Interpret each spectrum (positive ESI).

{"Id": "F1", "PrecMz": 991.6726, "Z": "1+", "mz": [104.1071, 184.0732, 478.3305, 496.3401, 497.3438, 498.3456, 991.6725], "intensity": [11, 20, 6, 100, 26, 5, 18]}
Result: Ion formula C48H101N2O14P2+; adduct and structure open. Class: Glycerophospholipids. RT = 7.0 min.
Peak assignments: m/z 104.1071 C5H14NO+; m/z 184.0732 C5H15NO4P+; m/z 991.6725 C48H101N2O14P2+ precursor

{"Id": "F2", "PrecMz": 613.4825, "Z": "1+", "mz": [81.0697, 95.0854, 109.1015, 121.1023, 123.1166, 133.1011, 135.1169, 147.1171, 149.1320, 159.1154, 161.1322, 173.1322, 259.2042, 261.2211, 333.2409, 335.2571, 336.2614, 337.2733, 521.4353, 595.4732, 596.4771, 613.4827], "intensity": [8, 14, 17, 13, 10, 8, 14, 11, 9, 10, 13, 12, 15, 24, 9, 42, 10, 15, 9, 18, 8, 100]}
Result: Likely formula C39H64O5 ([M+H]+, ion C39H65O5+). Class: Glycerolipids. RT = 9.5 min.
Peak assignments: m/z 81.0697 C6H9+; m/z 95.0854 C7H11+; m/z 109.1015 C8H13+; m/z 123.1166 C9H15+; m/z 133.1011 C10H13+; m/z 135.1169 C10H15+; m/z 147.1171 C11H15+; m/z 149.1320 C11H17+; m/z 161.1322 C12H17+; m/z 173.1322 C13H17+; m/z 261.2211 C18H29O+; m/z 335.2571 C21H35O3+; m/z 337.2733 C21H37O3+; m/z 521.4353 C36H57O2+ (C3H8O3 lost); m/z 595.4732 C39H63O4+ (H2O lost); m/z 613.4827 C39H65O5+ precursor

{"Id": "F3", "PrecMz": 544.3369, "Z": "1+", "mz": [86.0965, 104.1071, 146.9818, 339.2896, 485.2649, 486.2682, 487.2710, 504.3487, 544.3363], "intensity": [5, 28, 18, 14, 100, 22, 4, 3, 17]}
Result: [M+Na]+ of C26H52NO7P. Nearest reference: LPC 18:1; the fit is partial. Class: lysophosphatidylcholine. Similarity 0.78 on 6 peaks. RT = 7.2 min.
Peak assignments: m/z 86.0965 C5H12N+; m/z 104.1071 C5H14NO+; m/z 146.9818 C2H5NaO4P+; m/z 339.2896 C21H39O3+; m/z 485.2649 C23H43NaO7P+ (C3H9N lost); m/z 544.3363 C26H52NNaO7P+ precursor

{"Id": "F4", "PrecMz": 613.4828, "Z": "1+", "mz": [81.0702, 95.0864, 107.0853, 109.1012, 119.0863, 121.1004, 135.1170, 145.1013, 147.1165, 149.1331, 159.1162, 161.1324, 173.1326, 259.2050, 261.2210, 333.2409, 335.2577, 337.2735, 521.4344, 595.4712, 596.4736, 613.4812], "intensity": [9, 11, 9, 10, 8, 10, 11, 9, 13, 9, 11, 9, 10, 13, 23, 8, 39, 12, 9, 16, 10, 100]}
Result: Ion formula C39H65O5+; adduct and structure open. Class: Glycerolipids. RT = 10.0 min.
Peak assignments: m/z 81.0702 C6H9+; m/z 95.0864 C7H11+; m/z 107.0853 C8H11+; m/z 109.1012 C8H13+; m/z 119.0863 C9H11+; m/z 121.1004 C9H13+; m/z 135.1170 C10H15+; m/z 145.1013 C11H13+; m/z 147.1165 C11H15+; m/z 149.1331 C11H17+; m/z 159.1162 C12H15+; m/z 161.1324 C12H17+; m/z 173.1326 C13H17+; m/z 259.2050 C18H27O+; m/z 261.2210 C18H29O+; m/z 335.2577 C21H35O3+; m/z 337.2735 C21H37O3+; m/z 521.4344 C36H57O2+ (C3H8O3 lost); m/z 595.4712 C39H63O4+ (H2O lost); m/z 613.4812 C39H65O5+ precursor

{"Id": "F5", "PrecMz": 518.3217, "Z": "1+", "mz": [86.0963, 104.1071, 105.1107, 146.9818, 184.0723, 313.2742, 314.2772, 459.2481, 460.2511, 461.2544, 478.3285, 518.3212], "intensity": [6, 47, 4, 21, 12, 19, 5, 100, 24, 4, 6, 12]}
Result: [M+Na]+ of C24H50NO7P. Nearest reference: LPC 16:0; the fit is partial. The spectrum gives chain length, not branching or attachment site. Compound class: lysophosphatidylcholine. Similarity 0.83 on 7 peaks. RT = 7.0 min.
Peak assignments: m/z 86.0963 C5H12N+; m/z 104.1071 C5H14NO+; m/z 146.9818 C2H5NaO4P+; m/z 313.2742 C19H37O3+; m/z 459.2481 C21H41NaO7P+ (C3H9N lost); m/z 518.3212 C24H50NNaO7P+ precursor

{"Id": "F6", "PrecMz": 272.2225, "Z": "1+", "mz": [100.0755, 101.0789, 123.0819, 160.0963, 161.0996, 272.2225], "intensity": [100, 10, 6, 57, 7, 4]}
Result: Likely formula C15H29NO3 ([M+H]+, ion C15H30NO3+). RT = 5.0 min.
Possible structures for C15H29NO3 [M+H]+ (probability): CCCCCCC(C)OC(=O)CCN1CCOCC1 (in silico) (0.10); other (0.90)
Peak assignments: m/z 100.0755 C5H10NO+ (C10H20O2 lost); m/z 160.0963 C7H14NO3+ (C8H16 lost); m/z 272.2225 C15H30NO3+ precursor

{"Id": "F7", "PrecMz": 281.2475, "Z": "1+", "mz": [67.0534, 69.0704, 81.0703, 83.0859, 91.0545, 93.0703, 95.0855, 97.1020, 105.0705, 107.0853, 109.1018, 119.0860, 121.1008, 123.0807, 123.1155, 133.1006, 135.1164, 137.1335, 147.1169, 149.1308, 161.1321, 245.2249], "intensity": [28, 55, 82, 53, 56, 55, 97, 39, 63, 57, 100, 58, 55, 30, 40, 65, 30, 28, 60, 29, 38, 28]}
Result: Ion formula C18H33O2+; adduct and structure open. Class: Fatty Acyls. RT = 8.5 min.
Peak assignments: m/z 67.0534 C5H7+; m/z 69.0704 C5H9+; m/z 81.0703 C6H9+; m/z 83.0859 C6H11+ (C12H22O2 lost); m/z 91.0545 C7H7+ (C11H26O2 lost); m/z 93.0703 C7H9+ (C11H24O2 lost); m/z 95.0855 C7H11+ (C11H22O2 lost); m/z 97.1020 C7H13+ (C11H20O2 lost); m/z 105.0705 C8H9+ (C10H24O2 lost); m/z 107.0853 C8H11+ (C10H22O2 lost); m/z 109.1018 C8H13+ (C10H20O2 lost); m/z 119.0860 C9H11+ (C9H22O2 lost); m/z 121.1008 C9H13+ (C9H20O2 lost); m/z 133.1006 C10H13+ (C8H20O2 lost); m/z 135.1164 C10H15+ (C8H18O2 lost); m/z 147.1169 C11H15+ (C7H18O2 lost)

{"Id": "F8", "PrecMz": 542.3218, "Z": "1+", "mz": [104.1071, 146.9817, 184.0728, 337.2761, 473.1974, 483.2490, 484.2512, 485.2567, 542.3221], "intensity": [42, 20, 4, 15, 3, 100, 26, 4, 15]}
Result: Likely formula C26H50NO7P ([M+Na]+, ion C26H50NNaO7P+). Class: Glycerophospholipids. RT = 6.8 min.
Peak assignments: m/z 104.1071 C5H14NO+; m/z 146.9817 C2H5NaO4P+; m/z 337.2761 C24H35N+•; m/z 483.2490 C23H41NaO7P+ (C3H9N lost)

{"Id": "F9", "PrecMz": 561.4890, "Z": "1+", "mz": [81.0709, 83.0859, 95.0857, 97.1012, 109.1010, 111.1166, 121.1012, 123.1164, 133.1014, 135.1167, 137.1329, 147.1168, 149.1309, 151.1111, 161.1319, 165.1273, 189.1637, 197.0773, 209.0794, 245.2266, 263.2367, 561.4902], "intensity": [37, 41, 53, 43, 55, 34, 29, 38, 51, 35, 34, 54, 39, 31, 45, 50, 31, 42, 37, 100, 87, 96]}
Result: Ion formula C36H65O4+; adduct and structure open. Class: Fatty Acyls. RT = 8.5 min.
Peak assignments: m/z 83.0859 C6H11+; m/z 95.0857 C7H11+; m/z 97.1012 C7H13+; m/z 109.1010 C8H13+; m/z 111.1166 C8H15+; m/z 121.1012 C9H13+; m/z 123.1164 C9H15+; m/z 133.1014 C10H13+; m/z 135.1167 C10H15+; m/z 137.1329 C10H17+; m/z 147.1168 C11H15+; m/z 151.1111 C10H15O+; m/z 161.1319 C12H17+; m/z 165.1273 C11H17O+; m/z 189.1637 C14H21+; m/z 245.2266 C18H29+; m/z 263.2367 C18H31O+; m/z 561.4902 C36H65O4+ precursor

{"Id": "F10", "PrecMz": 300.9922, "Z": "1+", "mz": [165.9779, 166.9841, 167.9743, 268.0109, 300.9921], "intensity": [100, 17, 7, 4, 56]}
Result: Likely formula C14H8N2S3 ([M+H]+, ion C14H9N2S3+). RT = 7.3 min.
Possible structures for C14H8N2S3 [M+H]+ (probability): 2-(1,3-benzothiazol-2-ylsulfanyl)-1,3-benzothiazole, c1ccc2sc(Sc3nc4ccccc4s3)nc2c1 (0.35); 1-isothiocyanato-4-(4-isothiocyanatophenyl)sulfanylbenzene, S=C=Nc1ccc(Sc2ccc(N=C=S)cc2)cc1 (0.06); other (0.59)
Peak assignments: m/z 165.9779 C7H4NS2+ (C7H5NS lost); m/z 300.9921 C14H9N2S3+ precursor

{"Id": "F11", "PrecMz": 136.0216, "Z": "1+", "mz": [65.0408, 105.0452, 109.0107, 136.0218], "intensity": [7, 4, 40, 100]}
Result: Ion formula C7H6NS+; adduct and structure open. RT = 4.2 min.
Peak assignments: m/z 109.0107 C6H5S+ (HCN lost); m/z 136.0218 C7H6NS+ precursor

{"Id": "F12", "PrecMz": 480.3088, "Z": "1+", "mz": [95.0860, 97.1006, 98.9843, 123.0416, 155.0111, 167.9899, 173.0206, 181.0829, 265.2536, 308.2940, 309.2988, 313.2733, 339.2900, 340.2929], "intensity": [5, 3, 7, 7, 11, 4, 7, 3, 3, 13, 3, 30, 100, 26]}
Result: Level 3: LPE 18:1 | C23H46NO7P | [M+H]+. RT = 7.1 min.
Peak assignments: m/z 95.0860 C7H11+; m/z 98.9843 H4O4P+; m/z 155.0111 C3H8O5P+; m/z 173.0206 C3H10O6P+; m/z 308.2940 C20H38NO+ (C3H9O6P lost); m/z 313.2733 C19H37O3+ (C4H10NO4P lost); m/z 339.2900 C21H39O3+ (C2H8NO4P lost)

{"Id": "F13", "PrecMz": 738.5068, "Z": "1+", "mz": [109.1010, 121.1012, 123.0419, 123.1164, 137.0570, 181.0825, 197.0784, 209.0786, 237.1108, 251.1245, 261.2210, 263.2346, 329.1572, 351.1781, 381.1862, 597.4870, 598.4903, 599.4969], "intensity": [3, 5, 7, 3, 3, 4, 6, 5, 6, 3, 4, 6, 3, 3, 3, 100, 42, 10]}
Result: phosphatidylethanolamine; PE 36:5; C41H72NO8P; [M+H]+. RT = 10.2 min.
Peak assignments: m/z 121.1012 C9H13+; m/z 597.4870 C39H65O4+ (C2H8NO4P lost)

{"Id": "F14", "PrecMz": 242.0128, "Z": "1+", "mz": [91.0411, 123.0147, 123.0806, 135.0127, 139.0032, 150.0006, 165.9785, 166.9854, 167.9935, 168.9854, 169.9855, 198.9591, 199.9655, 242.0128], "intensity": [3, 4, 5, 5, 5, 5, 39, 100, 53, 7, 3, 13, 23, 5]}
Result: Likely formula C10H11NS3 ([M+H]+, ion C10H12NS3+). Class: Benzothiazoles. RT = 7.4 min.
Possible structures for C10H11NS3 [M+H]+ (probability): 2-(propyldisulfanyl)-1,3-benzothiazole, CCCSSc1nc2ccccc2s1 (0.30); 2-(propan-2-yldisulfanyl)-1,3-benzothiazole, CC(C)SSc1nc2ccccc2s1 (0.25); other (0.45)
Peak assignments: m/z 165.9785 C7H4NS2+ (C3H8S lost); m/z 166.9854 C7H5NS2+•; m/z 167.9935 C7H6NS2+ (C3H6S lost); m/z 199.9655 C7H6NS3+ (C3H6 lost); m/z 242.0128 C10H12NS3+ precursor

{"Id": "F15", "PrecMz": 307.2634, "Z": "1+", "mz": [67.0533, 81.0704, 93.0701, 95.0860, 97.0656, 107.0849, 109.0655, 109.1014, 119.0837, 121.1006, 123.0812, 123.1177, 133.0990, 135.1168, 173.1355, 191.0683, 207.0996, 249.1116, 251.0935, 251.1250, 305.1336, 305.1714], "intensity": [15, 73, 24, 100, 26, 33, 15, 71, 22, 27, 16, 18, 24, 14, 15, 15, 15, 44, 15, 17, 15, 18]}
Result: Ion formula C20H35O2+; adduct and structure open. RT = 9.3 min.
Peak assignments: m/z 67.0533 C5H7+; m/z 81.0704 C6H9+; m/z 93.0701 C7H9+; m/z 95.0860 C7H11+; m/z 97.0656 C6H9O+; m/z 107.0849 C8H11+; m/z 109.0655 C7H9O+ (C13H26O lost); m/z 109.1014 C8H13+ (C12H22O2 lost); m/z 121.1006 C9H13+ (C11H22O2 lost); m/z 123.1177 C9H15+ (C11H20O2 lost); m/z 135.1168 C10H15+ (C10H20O2 lost)

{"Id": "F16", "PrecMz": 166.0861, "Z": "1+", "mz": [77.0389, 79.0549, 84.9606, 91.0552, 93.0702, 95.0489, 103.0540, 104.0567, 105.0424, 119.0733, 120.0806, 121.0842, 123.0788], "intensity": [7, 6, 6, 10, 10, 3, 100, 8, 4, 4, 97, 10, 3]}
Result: Level 2: Phenylalanine | C9H11NO2 | [M+H]+ | NC(Cc1ccccc1)C(=O)O. Belongs to Organic acids and derivatives > Carboxylic acids and derivatives. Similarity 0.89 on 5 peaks. RT = 0.5 min.
Peak assignments: m/z 79.0549 C6H7+ (C3H5NO2 lost); m/z 91.0552 C7H7+ benzyl/tropylium; m/z 93.0702 C7H9+ (C2H3NO2 lost); m/z 103.0540 C8H7+ (CH5NO2 lost); m/z 120.0806 C8H10N+ phenylalanine immonium

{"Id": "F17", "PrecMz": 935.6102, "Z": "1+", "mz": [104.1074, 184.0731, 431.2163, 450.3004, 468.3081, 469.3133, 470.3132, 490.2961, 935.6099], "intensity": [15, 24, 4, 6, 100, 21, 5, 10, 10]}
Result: Ion formula C44H93N2O14P2+; adduct and structure open. Class: Glycerophospholipids. RT = 6.4 min.
Peak assignments: m/z 104.1074 C5H14NO+; m/z 184.0731 C5H15NO4P+; m/z 450.3004 C29H40NO3+; m/z 468.3081 C22H47NO7P+; m/z 490.2961 C31H40NO4+; m/z 935.6099 C44H93N2O14P2+ precursor

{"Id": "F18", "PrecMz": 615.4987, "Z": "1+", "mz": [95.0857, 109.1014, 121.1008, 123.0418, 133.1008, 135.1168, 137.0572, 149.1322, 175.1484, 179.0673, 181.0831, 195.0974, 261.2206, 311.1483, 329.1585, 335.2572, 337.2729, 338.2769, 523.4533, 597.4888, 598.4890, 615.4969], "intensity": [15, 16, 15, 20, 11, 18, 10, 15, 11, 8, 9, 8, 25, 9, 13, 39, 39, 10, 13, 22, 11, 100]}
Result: Likely formula C39H66O5 ([M+H]+, ion C39H67O5+). Class: Glycerolipids. RT = 9.8 min.
Peak assignments: m/z 95.0857 C7H11+; m/z 109.1014 C8H13+; m/z 121.1008 C9H13+; m/z 133.1008 C10H13+; m/z 135.1168 C10H15+; m/z 149.1322 C11H17+; m/z 175.1484 C13H19+; m/z 261.2206 C18H29O+; m/z 335.2572 C21H35O3+; m/z 337.2729 C21H37O3+; m/z 597.4888 C39H65O4+ (H2O lost); m/z 615.4969 C39H67O5+ precursor

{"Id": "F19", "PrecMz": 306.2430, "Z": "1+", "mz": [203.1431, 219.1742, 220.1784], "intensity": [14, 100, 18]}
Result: Ion formula C19H32NO2+; adduct and structure open. Class: Benzene and substituted derivatives. RT = 5.1 min.
Peak assignments: m/z 203.1431 C14H19O+ (C5H13NO lost); m/z 219.1742 C15H23O+ (C4H9NO lost)

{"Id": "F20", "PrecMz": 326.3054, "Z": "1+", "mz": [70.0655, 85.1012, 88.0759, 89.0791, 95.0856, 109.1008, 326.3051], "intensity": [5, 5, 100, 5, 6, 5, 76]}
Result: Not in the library, but it fragments like Ala-C16:0 (CCCCCCCCCCCCCCCC(=O)NC(C)C(=O)O) offset by -1.9793 = +CH2 -O. That gives C20H39NO2 ([M+H]+). The link is tentative. RT = 8.9 min.
Peak assignments: m/z 85.1012 C6H13+; m/z 88.0759 C4H10NO+; m/z 95.0856 C7H11+; m/z 109.1008 C8H13+; m/z 326.3051 C20H40NO2+ precursor

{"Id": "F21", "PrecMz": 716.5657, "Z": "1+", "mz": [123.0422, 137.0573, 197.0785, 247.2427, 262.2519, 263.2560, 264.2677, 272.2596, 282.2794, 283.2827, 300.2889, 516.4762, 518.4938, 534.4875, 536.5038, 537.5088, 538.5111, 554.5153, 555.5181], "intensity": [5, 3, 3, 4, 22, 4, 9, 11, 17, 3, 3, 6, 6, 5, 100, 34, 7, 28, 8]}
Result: Likely formula C40H77NO9 ([M+H]+, ion C40H78NO9+). Class: Sphingolipids. RT = 10.0 min.
Peak assignments: m/z 262.2519 C18H32N+; m/z 264.2677 C18H34N+; m/z 282.2794 C18H36NO+; m/z 518.4938 C34H64NO2+ (C6H14O7 lost); m/z 534.4875 C34H64NO3+ (C6H14O6 lost); m/z 536.5038 C34H66NO3+ (C6H12O6 lost); m/z 554.5153 C34H68NO4+ (C6H10O5 lost)

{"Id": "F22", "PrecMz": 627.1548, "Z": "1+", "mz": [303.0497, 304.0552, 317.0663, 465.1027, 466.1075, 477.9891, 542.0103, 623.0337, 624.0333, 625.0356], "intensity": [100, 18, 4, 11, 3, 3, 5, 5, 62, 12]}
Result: Ion formula C27H31O17+; adduct and structure open. Class: Flavonoids. RT = 3.6 min.
Possible structures (probability): Delphinidin 3,5-diglucoside, OCC1OC(Oc2cc3c(OC4OC(CO)C(O)C(O)C4O)cc(O)cc3[o+]c2-c2cc(O)c(O)c(O)c2)C(O)C(O)C1O as [M]+ (0.18); q-Gal-glu, O=c1c(OC2OC(CO)C(O)C(O)C2O)c(-c2ccc(O)c(O)c2)oc2cc(OC3OC(CO)C(O)C(O)C3O)cc(O)c12 as [M+H]+ (0.08); other (0.74)
Peak assignments: m/z 303.0497 C15H11O7+; m/z 317.0663 C16H13O7+; m/z 465.1027 C21H21O12+ (C6H10O5 lost)

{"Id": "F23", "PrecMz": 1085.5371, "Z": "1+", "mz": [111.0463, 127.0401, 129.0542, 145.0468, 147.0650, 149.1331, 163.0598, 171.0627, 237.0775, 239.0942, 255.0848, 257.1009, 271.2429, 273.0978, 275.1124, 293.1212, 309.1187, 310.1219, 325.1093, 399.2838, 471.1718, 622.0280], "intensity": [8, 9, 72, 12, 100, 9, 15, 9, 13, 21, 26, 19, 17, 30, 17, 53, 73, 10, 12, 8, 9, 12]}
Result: Level 3: C50H84O25 | [M+H]+ | Capsianoside ii or isomer | C=CC(C)(CCC=C(C)CCC=C(C)CCC=C(C)COC1OC(C)C(O)C(OC2OC(COC3OC(C)C(O)C(O)C3O)C(O)C(O)C2O)C1O)OC1OC(CO)C(O)C(O)C1OC1OC(CO)C(O)C(O)C1O. (Prenol lipids). RT = 5.1 min.
Peak assignments: m/z 129.0542 C6H9O3+; m/z 147.0650 C6H11O4+; m/z 149.1331 C11H17+; m/z 163.0598 C6H11O5+; m/z 257.1009 C12H17O6+; m/z 271.2429 C20H31+; m/z 273.0978 C12H17O7+; m/z 275.1124 C12H19O7+; m/z 309.1187 C12H21O9+; m/z 471.1718 C18H31O14+

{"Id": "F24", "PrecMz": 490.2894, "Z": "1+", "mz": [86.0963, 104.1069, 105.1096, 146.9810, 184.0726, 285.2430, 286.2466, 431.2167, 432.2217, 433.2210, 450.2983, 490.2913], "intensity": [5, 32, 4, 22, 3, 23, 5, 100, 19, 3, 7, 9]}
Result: Level 3: C22H46NO7P | [M+Na]+ | LPC 14:0 or isomer. Branching and the place of the chain on the backbone are not determined. Compound class: lysophosphatidylcholine. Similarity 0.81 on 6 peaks. RT = 6.4 min.
Peak assignments: m/z 86.0963 C5H12N+; m/z 104.1069 C5H14NO+; m/z 146.9810 C2H5NaO4P+; m/z 285.2430 C17H33O3+; m/z 431.2167 C19H37NaO7P+ (C3H9N lost); m/z 490.2913 C22H46NNaO7P+ precursor

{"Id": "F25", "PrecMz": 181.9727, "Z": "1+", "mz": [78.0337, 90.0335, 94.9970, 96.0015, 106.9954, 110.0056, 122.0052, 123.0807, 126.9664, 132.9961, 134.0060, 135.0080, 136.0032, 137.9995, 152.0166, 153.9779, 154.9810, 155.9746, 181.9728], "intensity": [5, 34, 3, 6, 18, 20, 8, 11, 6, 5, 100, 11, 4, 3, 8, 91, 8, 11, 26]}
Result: Ion formula C7H4NOS2+; adduct and structure open. May be an in-source fragment. RT = 5.4 min.
Peak assignments: m/z 78.0337 C5H4N+ (C2OS2 lost); m/z 90.0335 C6H4N+ (COS2 lost); m/z 110.0056 C5H4NS+ (C2OS lost); m/z 122.0052 C6H4NS+ (COS lost); m/z 126.9664 C5H3S2+ (C2HNO lost); m/z 134.0060 C7H4NS+ (OS lost); m/z 153.9779 C6H4NS2+ (CO lost); m/z 181.9728 C7H4NOS2+ precursor

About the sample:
Source given for the study: food metagenome
Acquired on: maXis
Study design: Untargeted metabolomics of food samples from an Amazonian community along an urbanization gradient, compared with foods from a New York setting. Foods were extracted in ethanol and profiled by LC-MS/MS; no intervention design.
Preparation in this study: Ethanol extraction; C18 reversed-phase UHPLC; Bruker maXis Impact QTOF, positive polarity, LC-MS and LC-MS/MS.
Sample: material: food; setting: Amazon food; method: C18 RP-UHPLC, maXis Impact, positive mode; food: Rice; extract: ethanol
Project: UrbanizationGradient Foods
Repository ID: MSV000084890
